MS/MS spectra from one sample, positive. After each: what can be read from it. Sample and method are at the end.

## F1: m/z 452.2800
<62.0605, 227> <67.0546, 69> <69.0702, 100> <81.0700, 160>[C6H9+] <83.0857, 116>[C6H11+] <93.0699, 78>[C7H9+] <95.0855, 168>[C7H11+] <97.1012, 77>[C7H13+]
<107.0855, 84>[C8H11+] <109.1011, 118>[C8H13+] <121.1011, 105> <135.1168, 77>[C10H15+] <149.0961, 62> <155.0104, 198>[C3H8O5P+] <280.2631, 75>[C18H34NO+] <299.2578, 249>
<311.2574, 1000>[C19H35O3+] <357.2788, 81>
Result: Tentative: LPE 16:1 (C21H42NO7P, [M+H]+). Compound class: lysophosphatidylethanolamine. RT 297 s.

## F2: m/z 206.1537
<69.0702, 225>[C5H9+] <71.0858, 292>[C5H11+] <81.0702, 63>[C6H9+] <83.0492, 58>[C5H7O+] <95.0857, 76>[C7H11+] <99.0804, 246>[C6H11O+] <105.0698, 61>[C8H9+] <107.0855, 96>[C8H11+]
<108.0808, 92>[C7H10N+] <109.1010, 85>[C8H13+] <119.0857, 74>[C9H11+] <139.0754, 106> <145.1010, 58>[C11H13+] <147.1169, 94>[C11H15+] <148.1116, 60>[C10H14N+] <149.0965, 85>[C10H13O+]
<164.1435, 404>[C11H18N+] <206.1539, 1000>[C13H20NO+ (precursor)]
Result: Composition C13H20NO+; not identified further. Estimated probability 0.93. RT 297 s.

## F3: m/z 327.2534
<57.0340, 440>[C3H5O+] <57.0704, 615>[C4H9+] <67.0546, 446>[C5H7+] <69.0702, 808>[C5H9+] <71.0495, 499>[C4H7O+] <71.0858, 427>[C5H11+] <81.0701, 913>[C6H9+] <83.0857, 766>[C6H11+]
<85.0649, 541>[C5H9O+] <95.0856, 1000>[C7H11+] <97.1012, 755>[C7H13+] <99.0805, 492>[C6H11O+] <109.1012, 763>[C8H13+] <123.1168, 414>[C9H15+] <125.0961, 739> <135.1168, 367>[C10H15+]
<271.2266, 734> <327.2529, 883>[C19H35O4+ (precursor)]
Result: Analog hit: FA 18:1 | [M+H]+ | delta +43.9898 | +CO2. Likely C19H34O4, observed as [M+H]+. Reads as a carboxyl group added. The link is tentative. RT 300 s.

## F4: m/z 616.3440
<57.0704, 79>[C4H9+] <71.0858, 77>[C5H11+] <81.0700, 53>[C6H9+] <85.1013, 51>[C6H13+] <95.0855, 66>[C7H11+] <106.0651, 87>[C7H8N+] <122.0600, 262>[C7H8NO+] <134.0600, 59>[C8H8NO+]
<140.0705, 181>[C7H10NO2+] <152.0706, 180>[C8H10NO2+] <170.0812, 75>[C8H12NO3+] <188.0917, 381>[C8H14NO4+] <206.1023, 58>[C8H16NO5+] <220.0371, 126>[C7H11NO5P+] <313.2729, 1000>[C19H37O3+] <314.2764, 64>
<514.2927, 131>[C26H45NO7P+] <532.3031, 178>[C26H47NO8P+]
Result: Ion C27H55NO12P+, likely [M+H]+ of C27H54NO12P; structure open. Estimated probability 0.95. RT 302 s.
Structure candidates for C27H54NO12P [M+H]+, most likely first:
- CCCCCCCCCCCCCCCC(=O)OCC(O)COP(=O)(O)OCCNCC1(O)OCC(O)C(O)C1O 24%
- CCCCCCCCCCCCCCCC(=O)OC(CO)COP(=O)(O)OCCNCC1(O)OCC(O)C(O)C1O 9%
- none of these 67%

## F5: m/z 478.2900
<62.0605, 337>[C2H8NO+] <67.0546, 308>[C5H7+] <69.0703, 174>[C5H9+] <81.0701, 408>[C6H9+] <83.0857, 195>[C6H11+] <93.0699, 225>[C7H9+] <95.0856, 328>[C7H11+] <97.1012, 186>[C7H13+]
<107.0856, 229>[C8H11+] <109.1013, 446>[C8H13+] <119.0855, 162>[C9H11+] <121.1013, 184> <123.1168, 189>[C9H15+] <125.0962, 312> <133.1012, 165> <149.0962, 216>[C10H13O+]
<173.1174, 222>[C9H17O3+] <337.2734, 1000>[C21H37O3+]
Result: Lipid: LPE 18:2 (C23H44NO7P, [M+H]+). RT 302 s.

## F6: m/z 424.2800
<67.0546, 29>[C5H7+] <69.0702, 50>[C5H9+] <81.0701, 52>[C6H9+] <83.0856, 45>[C6H11+] <84.0809, 103>[C5H10N+] <93.0698, 29> <95.0855, 52>[C7H11+] <97.1012, 34>[C7H13+]
<107.0855, 36> <109.1013, 45> <149.0961, 61> <155.0103, 80>[C3H8O5P+] <252.2684, 1000>[C17H34N+] <253.2717, 46> <270.2788, 456>[C17H36NO+] <350.2456, 63>
<406.2714, 202>[C20H41NO5P+] <424.2821, 231>[C20H43NO6P+ (precursor)]
Result: Level 3: related to LPE O-16:1, with -CH2 (-14.0157 Da). So [M+H]+ of C20H42NO6P. Suggests one CH2 fewer (demethylated form or lower homolog). The formula is firmer than the structure. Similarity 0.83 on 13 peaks. RT 303 s.

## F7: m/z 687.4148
<81.0700, 35> <83.0492, 32> <86.0965, 900>[C5H12N+] <93.0699, 37> <95.0856, 38> <107.0855, 50>[C8H11+] <116.0706, 61>[C5H10NO2+] <121.1009, 35>
<125.0960, 42> <133.1012, 28> <142.0863, 40>[C7H12NO2+] <168.1384, 64>[C10H18NO+] <186.1489, 362>[C10H20NO2+] <196.1332, 1000>[C11H18NO2+] <197.1364, 36> <214.1438, 670>[C11H20NO3+]
<244.1177, 108>[C11H18NO5+] <344.1703, 40>
Result: Ion C33H59N4O11+, likely [M+NH4]+ of C33H55N3O11; structure open. Class: Peptidomimetics. Estimated probability 0.92. RT 307 s.
Structure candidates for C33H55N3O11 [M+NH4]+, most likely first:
- CC(C)C1OC(=O)C(C(C)C)N(C)C(=O)C(C(C)C)OC(=O)C(C(C)C(=O)O)N(C)C(=O)C(C(C)C)OC(=O)C(C(C)C)N(C)C1=O (in silico) 20%
- CC(C)C1OC(=O)C(C(C)C)N(C)C(=O)C(C(C)C)OC(=O)C(C(C)C)N(C)C(=O)C(C(C)C(=O)O)OC(=O)C(C(C)C)N(C)C1=O (in silico) 3%
- none of these 77%

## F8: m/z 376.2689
<55.0547, 76>[C4H7+] <81.0700, 60>[C6H9+] <83.0856, 116>[C6H11+] <93.0699, 65>[C7H9+] <95.0855, 75>[C7H11+] <97.1012, 417>[C7H13+] <107.0855, 205>[C8H11+] <125.0961, 697>
<135.0804, 204>[C9H11O+] <143.1067, 71>[C8H15O2+] <153.0910, 236>[C9H13O2+] <171.1018, 102>[C9H15O3+] <171.1380, 120>[C10H19O2+] <189.1121, 271>[C9H17O4+] <217.1436, 1000>[C11H21O4+] <250.1800, 187>
<251.1834, 60> <359.2433, 66>[C19H35O6+]
Result: Ion C19H38NO6+, likely [M+NH4]+ of C19H34O6; structure open. Estimated probability 0.95. RT 308 s.
Structure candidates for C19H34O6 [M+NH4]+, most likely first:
- CCOC(=O)CCCCCCCC(=O)OCCCCCCCC(=O)O (in silico) 17%
- CCOC(=O)CCCCCCCOC(=O)CCCCCCCC(=O)O (in silico) 3%
- none of these 80%

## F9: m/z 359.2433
<55.0547, 129>[C4H7+] <67.0546, 119>[C5H7+] <69.0702, 101>[C5H9+] <81.0700, 167>[C6H9+] <83.0857, 239>[C6H11+] <93.0699, 129>[C7H9+] <95.0855, 149>[C7H11+] <97.1012, 690>[C7H13+]
<107.0855, 339>[C8H11+] <109.1012, 130>[C8H13+] <125.0961, 995> <135.0804, 270>[C9H11O+] <143.1068, 95>[C8H15O2+] <153.0910, 337>[C9H13O2+] <171.1016, 110>[C9H15O3+] <171.1381, 152>[C10H19O2+]
<189.1121, 286>[C9H17O4+] <217.1436, 1000>[C11H21O4+]
Result: Ion C19H35O6+, likely [M+H]+ of C19H34O6; structure open. Estimated probability 0.95. RT 309 s.
Structure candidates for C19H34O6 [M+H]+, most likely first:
- CCOC(=O)CCCCCCCC(=O)OCCCCCCCC(=O)O (in silico) 15%
- CCOC(=O)CCCCCCCOC(=O)CCCCCCCC(=O)O (in silico) 4%
- none of these 81%

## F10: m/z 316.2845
<57.0704, 81>[C4H9+] <58.0656, 44> <60.0449, 67>[C2H6NO+] <67.0546, 61>[C5H7+] <69.0702, 62>[C5H9+] <70.0655, 146>[C4H8N+] <71.0495, 74> <71.0858, 83>[C5H11+]
<81.0701, 109>[C6H9+] <83.0856, 72>[C6H11+] <88.0758, 896>[C4H10NO+] <95.0856, 128>[C7H11+] <106.0863, 1000>[C4H12NO2+] <109.1013, 78>[C8H13+] <121.1011, 46> <298.2739, 407>[C18H36NO2+]
<298.3090, 48> <316.2845, 164>[C18H38NO3+ (precursor)]
Result: Level 3: related to the [M+H]+ ion of Thr-C14:0, CCCCCCCCCCCCCC(=O)NC(C(=O)O)C(C)O, with +H2 -O (-13.9793 Da). Ion C18H38NO3+, neutral C18H37NO3. Treat the relationship as a lead only. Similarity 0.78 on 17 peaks. RT 312 s.

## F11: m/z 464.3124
<67.0546, 106>[C5H7+] <69.0702, 110>[C5H9+] <81.0701, 158>[C6H9+] <83.0857, 92>[C6H11+] <84.0809, 97>[C5H10N+] <93.0700, 83>[C7H9+] <95.0856, 200>[C7H11+] <97.1013, 78>[C7H13+]
<98.9842, 70>[H4O4P+] <107.0855, 79>[C8H11+] <109.1012, 108>[C8H13+] <121.1012, 67> <155.0105, 80>[C3H8O5P+] <292.2994, 1000>[C20H38N+] <310.3097, 641>[C20H40NO+] <390.2764, 73>[C20H41NO4P+]
<446.3025, 274>[C23H45NO5P+] <464.3136, 378>[C23H47NO6P+ (precursor)]
Result: Ion C23H47NO6P+, likely [M+H]+ of C23H46NO6P; structure open. Class: Glycerophospholipids. Estimated probability 0.95. RT 315 s.
Structure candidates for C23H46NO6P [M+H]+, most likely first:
- CCCCCC=CCC=CCCCCCCCCNCCOP(=O)(O)OCC(O)CO (in silico) 13%
- none of these 87%

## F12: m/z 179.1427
<58.0656, 262> <67.0546, 543>[C5H7+] <79.0544, 389>[C6H7+] <81.0701, 725>[C6H9+] <83.0493, 237>[C5H7O+] <83.0857, 181>[C6H11+] <91.0543, 455>[C7H7+] <93.0699, 362>[C7H9+]
<95.0856, 654>[C7H11+] <97.0648, 258>[C6H9O+] <105.0699, 292>[C8H9+] <107.0855, 133>[C8H11+] <109.1012, 163>[C8H13+] <119.0491, 571> <119.0855, 413>[C9H11+] <133.1012, 321>
<161.1326, 349>[C12H17+] <179.1431, 1000>[C12H19O+ (precursor)]
Result: Composition C12H19O+; not identified further. Estimated probability 1.00. RT 316 s.

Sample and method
Sample origin: Homo sapiens
Mass spectrometer: Q Exactive
Study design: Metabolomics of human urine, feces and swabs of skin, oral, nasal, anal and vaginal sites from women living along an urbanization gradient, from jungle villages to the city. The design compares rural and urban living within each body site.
Sample: method: C18 positive ESI, Q Exactive; extract: ethanol-water (9:1); clinical group: healthy; material: feces
Project: Amerindians UrbanizationGradient
Tags: feces, urine, skin, urban
